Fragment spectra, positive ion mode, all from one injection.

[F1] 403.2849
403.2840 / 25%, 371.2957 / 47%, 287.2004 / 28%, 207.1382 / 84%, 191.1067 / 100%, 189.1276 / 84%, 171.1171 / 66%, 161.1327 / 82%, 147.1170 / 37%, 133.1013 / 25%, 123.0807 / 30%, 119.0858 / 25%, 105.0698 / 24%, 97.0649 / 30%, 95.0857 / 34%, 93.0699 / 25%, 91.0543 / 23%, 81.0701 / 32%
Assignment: Composition C25H39O4+; not identified further. Retention time: 694 s.
Peaks: 403.2840 C25H39O4+ (precursor); 287.2004 C19H27O2+; 207.1382 C13H19O2+; 191.1067 C12H15O2+; 189.1276 C13H17O+; 171.1171 C13H15+; 161.1327 C12H17+; 147.1170 C11H15+; 133.1013 C10H13+; 123.0807 C8H11O+; 119.0858 C9H11+; 105.0698 C8H9+; 97.0649 C6H9O+; 95.0857 C7H11+; 93.0699 C7H9+; 91.0543 C7H7+; 81.0701 C6H9+

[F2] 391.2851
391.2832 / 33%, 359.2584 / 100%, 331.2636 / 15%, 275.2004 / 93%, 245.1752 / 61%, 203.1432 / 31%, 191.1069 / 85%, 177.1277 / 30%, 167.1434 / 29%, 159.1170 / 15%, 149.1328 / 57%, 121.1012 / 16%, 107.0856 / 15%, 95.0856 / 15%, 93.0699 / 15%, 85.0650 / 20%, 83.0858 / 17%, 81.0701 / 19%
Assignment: Ion formula probably C24H39O4+. Retention time: 699 s.
Peaks: 391.2832 C24H39O4+ (precursor); 359.2584 C23H35O3+; 331.2636 C22H35O2+; 275.2004 C18H27O2+; 245.1752 C13H25O4+; 203.1432 C14H19O+; 191.1069 C12H15O2+; 177.1277 C12H17O+; 167.1434 C11H19O+; 159.1170 C12H15+; 149.1328 C11H17+; 121.1012 C9H13+; 107.0856 C8H11+; 95.0856 C7H11+; 93.0699 C7H9+; 85.0650 C5H9O+; 83.0858 C6H11+; 81.0701 C6H9+

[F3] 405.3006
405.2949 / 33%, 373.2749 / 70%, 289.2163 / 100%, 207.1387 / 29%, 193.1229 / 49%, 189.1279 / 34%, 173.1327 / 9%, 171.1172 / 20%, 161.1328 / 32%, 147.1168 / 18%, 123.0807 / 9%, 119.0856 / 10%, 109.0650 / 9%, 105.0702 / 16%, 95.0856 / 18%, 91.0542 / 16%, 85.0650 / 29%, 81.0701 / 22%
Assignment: Composition C25H41O4+; not identified further. Retention time: 700 s.
Peaks: 373.2749 C24H37O3+; 289.2163 C19H29O2+; 207.1387 C13H19O2+; 193.1229 C12H17O2+; 189.1279 C13H17O+; 173.1327 C13H17+; 171.1172 C13H15+; 161.1328 C12H17+; 147.1168 C11H15+; 123.0807 C8H11O+; 119.0856 C9H11+; 109.0650 C7H9O+; 105.0702 C8H9+; 95.0856 C7H11+; 91.0542 C7H7+; 85.0650 C5H9O+; 81.0701 C6H9+

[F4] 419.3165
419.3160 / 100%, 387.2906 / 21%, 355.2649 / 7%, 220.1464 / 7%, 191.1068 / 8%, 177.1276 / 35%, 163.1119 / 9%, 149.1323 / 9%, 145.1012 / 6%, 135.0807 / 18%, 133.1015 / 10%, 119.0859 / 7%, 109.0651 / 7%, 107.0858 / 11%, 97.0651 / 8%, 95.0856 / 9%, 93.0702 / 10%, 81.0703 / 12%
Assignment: Composition C26H43O4+; not identified further. Retention time: 701 s.
Peaks: 419.3160 C26H43O4+ (precursor); 387.2906 C25H39O3+; 355.2649 C24H35O2+; 220.1464 C14H20O2+•; 191.1068 C12H15O2+; 177.1276 C12H17O+; 163.1119 C11H15O+; 149.1323 C11H17+; 145.1012 C11H13+; 135.0807 C9H11O+; 133.1015 C10H13+; 119.0859 C9H11+; 109.0651 C7H9O+; 107.0858 C8H11+; 97.0651 C6H9O+; 95.0856 C7H11+; 93.0702 C7H9+; 81.0703 C6H9+

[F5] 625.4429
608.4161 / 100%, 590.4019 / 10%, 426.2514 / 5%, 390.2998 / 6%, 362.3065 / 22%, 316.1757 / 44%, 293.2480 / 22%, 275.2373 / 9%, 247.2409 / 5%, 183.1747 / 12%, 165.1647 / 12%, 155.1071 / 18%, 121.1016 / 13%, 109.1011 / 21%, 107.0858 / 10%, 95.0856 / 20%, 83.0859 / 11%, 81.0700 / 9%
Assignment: Likely formula C34H57NO8 ([M+NH4]+, ion C34H61N2O8+). Retention time: 703 s.
Peaks: 608.4161 C34H58NO8+; 390.2998 C24H40NO3+; 362.3065 C23H40NO2+; 316.1757 C15H26NO6+; 293.2480 C19H33O2+; 275.2373 C19H31O+; 183.1747 C12H23O+; 165.1647 C12H21+; 155.1071 C9H15O2+; 121.1016 C9H13+; 109.1011 C8H13+; 107.0858 C8H11+; 95.0856 C7H11+; 83.0859 C6H11+; 81.0700 C6H9+

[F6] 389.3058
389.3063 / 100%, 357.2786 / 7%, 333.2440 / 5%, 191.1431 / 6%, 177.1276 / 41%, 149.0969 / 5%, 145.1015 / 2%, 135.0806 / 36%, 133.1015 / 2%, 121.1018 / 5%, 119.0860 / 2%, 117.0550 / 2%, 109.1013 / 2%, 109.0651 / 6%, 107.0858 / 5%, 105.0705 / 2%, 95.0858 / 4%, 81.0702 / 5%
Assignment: Composition C25H41O3+; not identified further. Retention time: 708 s.
Peaks: 389.3063 C25H41O3+ (precursor); 357.2786 C24H37O2+; 333.2440 C21H33O3+; 191.1431 C13H19O+; 177.1276 C12H17O+; 149.0969 C10H13O+; 145.1015 C11H13+; 135.0806 C9H11O+; 133.1015 C10H13+; 121.1018 C9H13+; 119.0860 C9H11+; 117.0550 C5H9O3+; 109.1013 C8H13+; 109.0651 C7H9O+; 107.0858 C8H11+; 105.0705 C8H9+; 95.0858 C7H11+; 81.0702 C6H9+

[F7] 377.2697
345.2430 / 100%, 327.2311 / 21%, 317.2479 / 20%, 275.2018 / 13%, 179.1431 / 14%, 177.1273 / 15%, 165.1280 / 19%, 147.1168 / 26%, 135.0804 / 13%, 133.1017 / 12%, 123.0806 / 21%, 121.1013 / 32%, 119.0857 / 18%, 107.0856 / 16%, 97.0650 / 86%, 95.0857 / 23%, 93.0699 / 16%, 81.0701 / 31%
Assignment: Ion formula probably C23H37O4+. Retention time: 710 s.
Peaks: 345.2430 C22H33O3+; 317.2479 C21H33O2+; 275.2018 C18H27O2+; 179.1431 C12H19O+; 177.1273 C12H17O+; 165.1280 C11H17O+; 147.1168 C11H15+; 135.0804 C9H11O+; 133.1017 C10H13+; 123.0806 C8H11O+; 121.1013 C9H13+; 119.0857 C9H11+; 107.0856 C8H11+; 97.0650 C6H9O+; 95.0857 C7H11+; 93.0699 C7H9+; 81.0701 C6H9+

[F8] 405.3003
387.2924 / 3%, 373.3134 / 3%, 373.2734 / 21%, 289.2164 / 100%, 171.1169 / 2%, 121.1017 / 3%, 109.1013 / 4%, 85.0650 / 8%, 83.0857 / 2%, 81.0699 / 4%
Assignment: Composition C25H41O4+; not identified further. Retention time: 717 s.
Peaks: 373.2734 C24H37O3+; 289.2164 C19H29O2+; 85.0650 C5H9O+

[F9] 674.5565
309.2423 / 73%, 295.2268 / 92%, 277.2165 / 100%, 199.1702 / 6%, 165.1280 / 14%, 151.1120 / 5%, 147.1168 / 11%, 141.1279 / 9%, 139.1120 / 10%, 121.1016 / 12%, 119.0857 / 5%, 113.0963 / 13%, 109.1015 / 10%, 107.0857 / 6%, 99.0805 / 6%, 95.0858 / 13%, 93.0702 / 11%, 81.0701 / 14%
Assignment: Likely formula C38H72O8 ([M+NH4]+, ion C38H76NO8+). Retention time: 718 s.
Peaks: 309.2423 C19H33O3+; 295.2268 C18H31O3+; 277.2165 C18H29O2+; 199.1702 C12H23O2+; 165.1280 C11H17O+; 151.1120 C10H15O+; 147.1168 C11H15+; 141.1279 C9H17O+; 139.1120 C9H15O+; 121.1016 C9H13+; 119.0857 C9H11+; 113.0963 C7H13O+; 109.1015 C8H13+; 107.0857 C8H11+; 99.0805 C6H11O+; 95.0858 C7H11+; 93.0702 C7H9+; 81.0701 C6H9+

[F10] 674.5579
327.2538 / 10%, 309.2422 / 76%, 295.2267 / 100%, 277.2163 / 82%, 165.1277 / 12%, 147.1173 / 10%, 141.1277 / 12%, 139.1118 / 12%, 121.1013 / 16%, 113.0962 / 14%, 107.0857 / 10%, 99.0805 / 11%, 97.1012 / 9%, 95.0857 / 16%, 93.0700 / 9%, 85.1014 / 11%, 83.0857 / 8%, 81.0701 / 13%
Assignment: Composition C38H76NO8+; not identified further. Retention time: 725 s.
Peaks: 327.2538 C19H35O4+; 309.2422 C19H33O3+; 295.2267 C18H31O3+; 277.2163 C18H29O2+; 165.1277 C11H17O+; 147.1173 C11H15+; 141.1277 C9H17O+; 139.1118 C9H15O+; 121.1013 C9H13+; 113.0962 C7H13O+; 107.0857 C8H11+; 99.0805 C6H11O+; 97.1012 C7H13+; 95.0857 C7H11+; 93.0700 C7H9+; 85.1014 C6H13+; 83.0857 C6H11+; 81.0701 C6H9+

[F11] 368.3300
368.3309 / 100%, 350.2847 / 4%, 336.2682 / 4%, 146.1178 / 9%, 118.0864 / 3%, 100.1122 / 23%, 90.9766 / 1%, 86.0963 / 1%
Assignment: Composition C24H43NNa+; not identified further. This ion alone may not settle the call. Retention time: 731 s.
Peaks: 368.3309 C24H43NNa+ (precursor); 100.1122 C6H14N+; 86.0963 C5H12N+

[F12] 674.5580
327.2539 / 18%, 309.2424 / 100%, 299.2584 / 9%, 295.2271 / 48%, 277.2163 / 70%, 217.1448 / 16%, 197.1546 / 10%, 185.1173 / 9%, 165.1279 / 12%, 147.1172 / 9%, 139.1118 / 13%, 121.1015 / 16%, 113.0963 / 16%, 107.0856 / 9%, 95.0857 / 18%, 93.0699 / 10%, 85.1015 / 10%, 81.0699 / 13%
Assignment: Composition C38H76NO8+; not identified further. Retention time: 736 s.
Peaks: 327.2539 C19H35O4+; 309.2424 C19H33O3+; 299.2584 C18H35O3+; 295.2271 C18H31O3+; 277.2163 C18H29O2+; 217.1448 C11H21O4+; 197.1546 C12H21O2+; 185.1173 C10H17O3+; 165.1279 C11H17O+; 147.1172 C11H15+; 139.1118 C9H15O+; 121.1015 C9H13+; 113.0963 C7H13O+; 107.0856 C8H11+; 95.0857 C7H11+; 93.0699 C7H9+; 85.1015 C6H13+; 81.0699 C6H9+

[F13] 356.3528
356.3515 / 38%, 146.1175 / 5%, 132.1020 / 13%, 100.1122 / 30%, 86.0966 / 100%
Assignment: Likely formula C22H45NO2 ([M+H]+, ion C22H46NO2+). Retention time: 769 s.
Peaks: 356.3515 C22H46NO2+ (precursor); 146.1175 C7H16NO2+; 132.1020 C6H14NO2+; 100.1122 C6H14N+; 86.0966 C5H12N+

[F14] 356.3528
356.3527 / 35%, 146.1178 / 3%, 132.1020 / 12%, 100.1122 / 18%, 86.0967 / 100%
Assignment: Likely formula C22H45NO2 ([M+H]+, ion C22H46NO2+). Retention time: 775 s.
Peaks: 356.3527 C22H46NO2+ (precursor); 132.1020 C6H14NO2+; 100.1122 C6H14N+; 86.0967 C5H12N+

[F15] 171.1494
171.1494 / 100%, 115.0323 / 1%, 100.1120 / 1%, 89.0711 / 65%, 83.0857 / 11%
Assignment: Likely formula C9H18N2O ([M+H]+, ion C9H19N2O+). Retention time: 776 s.
Peaks: 171.1494 C9H19N2O+ (precursor); 89.0711 C3H9N2O+; 83.0857 C6H11+
Candidates for C9H18N2O [M+H]+, with the chance of each: 2-amino-N-cyclohexylpropanamide, CC(N)C(=O)NC1CCCCC1 (0.08); 2-(methylamino)-N-(1-methylcyclopentyl)acetamide, CNCC(=O)NC1(C)CCCC1 (0.04); 1-Cyclohexyl-3-ethylurea, CCNC(=O)NC1CCCCC1 (0.04); not listed (0.84)

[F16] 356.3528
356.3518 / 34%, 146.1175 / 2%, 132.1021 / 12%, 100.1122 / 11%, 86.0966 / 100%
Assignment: Likely formula C22H45NO2 ([M+H]+, ion C22H46NO2+). Likely class: Carboxylic acids and derivatives. Retention time: 780 s.
Peaks: 356.3518 C22H46NO2+ (precursor); 132.1021 C6H14NO2+; 100.1122 C6H14N+; 86.0966 C5H12N+

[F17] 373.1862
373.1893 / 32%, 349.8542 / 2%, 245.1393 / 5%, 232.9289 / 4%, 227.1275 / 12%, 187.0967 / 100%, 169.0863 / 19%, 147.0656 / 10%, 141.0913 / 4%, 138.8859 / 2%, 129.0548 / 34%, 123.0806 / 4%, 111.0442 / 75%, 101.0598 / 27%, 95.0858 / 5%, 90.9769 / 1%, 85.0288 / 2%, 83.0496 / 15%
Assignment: Composition C18H29O8+; not identified further. Retention time: 793 s.
Peaks: 373.1893 C18H29O8+ (precursor); 245.1393 C12H21O5+; 227.1275 C12H19O4+; 187.0967 C9H15O4+; 169.0863 C9H13O3+; 147.0656 C6H11O4+; 129.0548 C6H9O3+; 123.0806 C8H11O+; 111.0442 C6H7O2+; 101.0598 C5H9O2+; 95.0858 C7H11+; 83.0496 C5H7O+

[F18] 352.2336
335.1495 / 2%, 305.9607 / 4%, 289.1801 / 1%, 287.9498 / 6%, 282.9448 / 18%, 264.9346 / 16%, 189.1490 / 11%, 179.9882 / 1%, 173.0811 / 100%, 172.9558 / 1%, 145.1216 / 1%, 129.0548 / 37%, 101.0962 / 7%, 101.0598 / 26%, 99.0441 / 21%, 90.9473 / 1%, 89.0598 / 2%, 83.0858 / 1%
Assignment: Likely formula C16H30O7 ([M+NH4]+, ion C16H34NO7+). Retention time: 794 s.
Peaks: 189.1490 C10H21O3+; 173.0811 C8H13O4+; 129.0548 C6H9O3+; 101.0962 C6H13O+; 101.0598 C5H9O2+; 99.0441 C5H7O2+
Candidates for C16H30O7 [M+NH4]+, with the chance of each: CCCCOCCOCCOCCOC(=O)CCCC(=O)OC (in silico) (0.18); not listed (0.82)

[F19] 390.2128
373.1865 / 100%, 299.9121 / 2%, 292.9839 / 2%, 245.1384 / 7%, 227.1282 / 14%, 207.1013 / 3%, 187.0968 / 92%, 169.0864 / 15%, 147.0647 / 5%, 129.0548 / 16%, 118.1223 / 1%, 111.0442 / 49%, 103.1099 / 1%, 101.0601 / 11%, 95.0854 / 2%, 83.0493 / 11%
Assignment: Composition C18H32NO8+; not identified further. Retention time: 798 s.
Peaks: 373.1865 C18H29O8+; 245.1384 C12H21O5+; 227.1282 C12H19O4+; 187.0968 C9H15O4+; 169.0864 C9H13O3+; 147.0647 C6H11O4+; 129.0548 C6H9O3+; 111.0442 C6H7O2+; 101.0601 C5H9O2+; 83.0493 C5H7O+

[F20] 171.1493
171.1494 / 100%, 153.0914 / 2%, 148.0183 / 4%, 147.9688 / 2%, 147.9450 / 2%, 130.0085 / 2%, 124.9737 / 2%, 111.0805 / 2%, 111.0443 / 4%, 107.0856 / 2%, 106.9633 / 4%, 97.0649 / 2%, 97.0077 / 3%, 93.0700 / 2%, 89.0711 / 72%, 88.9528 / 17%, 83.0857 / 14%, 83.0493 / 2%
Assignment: Likely formula C9H18N2O ([M+H]+, ion C9H19N2O+). Retention time: 807 s.
Peaks: 171.1494 C9H19N2O+ (precursor); 89.0711 C3H9N2O+; 83.0857 C6H11+

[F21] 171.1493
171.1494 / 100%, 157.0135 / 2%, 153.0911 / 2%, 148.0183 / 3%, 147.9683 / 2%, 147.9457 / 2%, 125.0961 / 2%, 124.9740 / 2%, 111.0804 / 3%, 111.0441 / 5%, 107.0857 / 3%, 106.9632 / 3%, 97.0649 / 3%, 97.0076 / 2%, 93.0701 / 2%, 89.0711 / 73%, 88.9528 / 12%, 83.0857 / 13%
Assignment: Likely formula C9H18N2O ([M+H]+, ion C9H19N2O+). Retention time: 813 s.
Peaks: 171.1494 C9H19N2O+ (precursor); 97.0649 C6H9O+; 89.0711 C3H9N2O+; 83.0857 C6H11+

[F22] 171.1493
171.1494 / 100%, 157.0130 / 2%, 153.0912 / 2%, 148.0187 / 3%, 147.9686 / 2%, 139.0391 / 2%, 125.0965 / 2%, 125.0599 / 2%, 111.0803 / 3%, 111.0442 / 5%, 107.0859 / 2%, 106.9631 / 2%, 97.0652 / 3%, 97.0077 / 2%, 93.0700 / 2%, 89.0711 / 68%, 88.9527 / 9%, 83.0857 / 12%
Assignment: Likely formula C9H18N2O ([M+H]+, ion C9H19N2O+). Retention time: 818 s.
Peaks: 171.1494 C9H19N2O+ (precursor); 111.0803 C7H11O+; 89.0711 C3H9N2O+; 83.0857 C6H11+

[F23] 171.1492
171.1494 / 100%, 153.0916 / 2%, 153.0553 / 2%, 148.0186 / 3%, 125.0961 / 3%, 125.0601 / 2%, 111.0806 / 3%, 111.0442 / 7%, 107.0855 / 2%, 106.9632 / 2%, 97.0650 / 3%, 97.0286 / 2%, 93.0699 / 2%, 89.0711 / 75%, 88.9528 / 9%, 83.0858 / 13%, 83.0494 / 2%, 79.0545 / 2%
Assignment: Likely formula C9H18N2O ([M+H]+, ion C9H19N2O+). Retention time: 823 s.
Peaks: 171.1494 C9H19N2O+ (precursor); 125.0961 C8H13O+; 89.0711 C3H9N2O+; 83.0858 C6H11+

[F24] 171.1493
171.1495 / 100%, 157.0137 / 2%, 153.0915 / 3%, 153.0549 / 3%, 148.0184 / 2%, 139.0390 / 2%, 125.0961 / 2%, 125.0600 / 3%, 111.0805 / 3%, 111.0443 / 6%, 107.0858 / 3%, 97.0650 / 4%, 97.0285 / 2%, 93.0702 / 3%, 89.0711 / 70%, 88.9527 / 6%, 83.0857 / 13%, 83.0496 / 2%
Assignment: Likely formula C9H18N2O ([M+H]+, ion C9H19N2O+). Retention time: 828 s.
Peaks: 171.1495 C9H19N2O+ (precursor); 111.0805 C7H11O+; 107.0858 C8H11+; 97.0650 C6H9O+; 89.0711 C3H9N2O+; 83.0857 C6H11+

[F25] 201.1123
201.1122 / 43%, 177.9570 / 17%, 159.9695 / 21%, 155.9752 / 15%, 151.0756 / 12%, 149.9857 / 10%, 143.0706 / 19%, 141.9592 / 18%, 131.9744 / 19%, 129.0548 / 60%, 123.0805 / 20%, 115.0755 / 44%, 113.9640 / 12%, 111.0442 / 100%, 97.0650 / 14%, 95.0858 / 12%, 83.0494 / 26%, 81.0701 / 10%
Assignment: Composition C10H17O4+; not identified further. Retention time: 830 s.
Peaks: 201.1122 C10H17O4+ (precursor); 151.0756 C9H11O2+; 143.0706 C7H11O3+; 129.0548 C6H9O3+; 123.0805 C8H11O+; 115.0755 C6H11O2+; 111.0442 C6H7O2+; 97.0650 C6H9O+; 95.0858 C7H11+; 83.0494 C5H7O+; 81.0701 C6H9+

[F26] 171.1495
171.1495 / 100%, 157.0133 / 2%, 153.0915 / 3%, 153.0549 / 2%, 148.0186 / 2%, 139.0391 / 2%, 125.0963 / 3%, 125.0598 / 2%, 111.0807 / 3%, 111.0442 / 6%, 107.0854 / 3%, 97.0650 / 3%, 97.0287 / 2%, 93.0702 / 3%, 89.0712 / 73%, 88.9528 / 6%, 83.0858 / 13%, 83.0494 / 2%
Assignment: Likely formula C9H18N2O ([M+H]+, ion C9H19N2O+). Retention time: 834 s.
Peaks: 171.1495 C9H19N2O+ (precursor); 125.0963 C8H13O+; 111.0807 C7H11O+; 107.0854 C8H11+; 97.0650 C6H9O+; 93.0702 C7H9+; 89.0712 C3H9N2O+; 83.0858 C6H11+

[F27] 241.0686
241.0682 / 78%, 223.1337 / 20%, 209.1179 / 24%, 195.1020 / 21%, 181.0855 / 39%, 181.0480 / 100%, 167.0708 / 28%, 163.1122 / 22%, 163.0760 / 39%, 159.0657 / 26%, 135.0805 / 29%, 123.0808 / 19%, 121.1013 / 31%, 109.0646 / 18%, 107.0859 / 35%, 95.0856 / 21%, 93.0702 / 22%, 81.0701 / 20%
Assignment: Likely formula C9H14O6 ([M+Na]+, ion C9H14NaO6+). Retention time: 835 s.
Peaks: 241.0682 C9H14NaO6+ (precursor); 181.0480 C7H10NaO4+; 167.0708 C9H11O3+; 159.0657 C7H11O4+; 123.0808 C8H11O+; 109.0646 C7H9O+; 95.0856 C7H11+; 93.0702 C7H9+; 81.0701 C6H9+
Candidates for C9H14O6 [M+Na]+, with the chance of each: triacetin, CC(=O)OCC(COC(C)=O)OC(C)=O (0.16); not listed (0.84)

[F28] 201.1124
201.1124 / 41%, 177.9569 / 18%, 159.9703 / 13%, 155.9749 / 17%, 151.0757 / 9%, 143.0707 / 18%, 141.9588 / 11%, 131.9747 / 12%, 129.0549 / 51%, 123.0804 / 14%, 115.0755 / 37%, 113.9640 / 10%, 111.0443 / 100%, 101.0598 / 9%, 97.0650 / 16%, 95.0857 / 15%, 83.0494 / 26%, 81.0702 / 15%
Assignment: Composition C10H17O4+; not identified further. Retention time: 836 s.
Peaks: 201.1124 C10H17O4+ (precursor); 151.0757 C9H11O2+; 143.0707 C7H11O3+; 129.0549 C6H9O3+; 123.0804 C8H11O+; 115.0755 C6H11O2+; 111.0443 C6H7O2+; 101.0598 C5H9O2+; 97.0650 C6H9O+; 95.0857 C7H11+; 83.0494 C5H7O+; 81.0702 C6H9+

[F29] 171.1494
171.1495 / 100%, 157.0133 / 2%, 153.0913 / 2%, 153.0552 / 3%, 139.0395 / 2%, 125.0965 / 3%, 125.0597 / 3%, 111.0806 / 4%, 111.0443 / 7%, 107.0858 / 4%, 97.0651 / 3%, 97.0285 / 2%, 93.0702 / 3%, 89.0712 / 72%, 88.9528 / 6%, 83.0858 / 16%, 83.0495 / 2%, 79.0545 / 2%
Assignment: Likely formula C9H18N2O ([M+H]+, ion C9H19N2O+). Retention time: 839 s.
Peaks: 171.1495 C9H19N2O+ (precursor); 125.0965 C8H13O+; 111.0806 C7H11O+; 107.0858 C8H11+; 97.0651 C6H9O+; 93.0702 C7H9+; 89.0712 C3H9N2O+; 83.0858 C6H11+

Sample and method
Source given for the study: environmental samples
Mass spectrometer: Q Exactive
Setting: coral reef, Moorea
Extract: solid-phase extraction (PPL)
Material: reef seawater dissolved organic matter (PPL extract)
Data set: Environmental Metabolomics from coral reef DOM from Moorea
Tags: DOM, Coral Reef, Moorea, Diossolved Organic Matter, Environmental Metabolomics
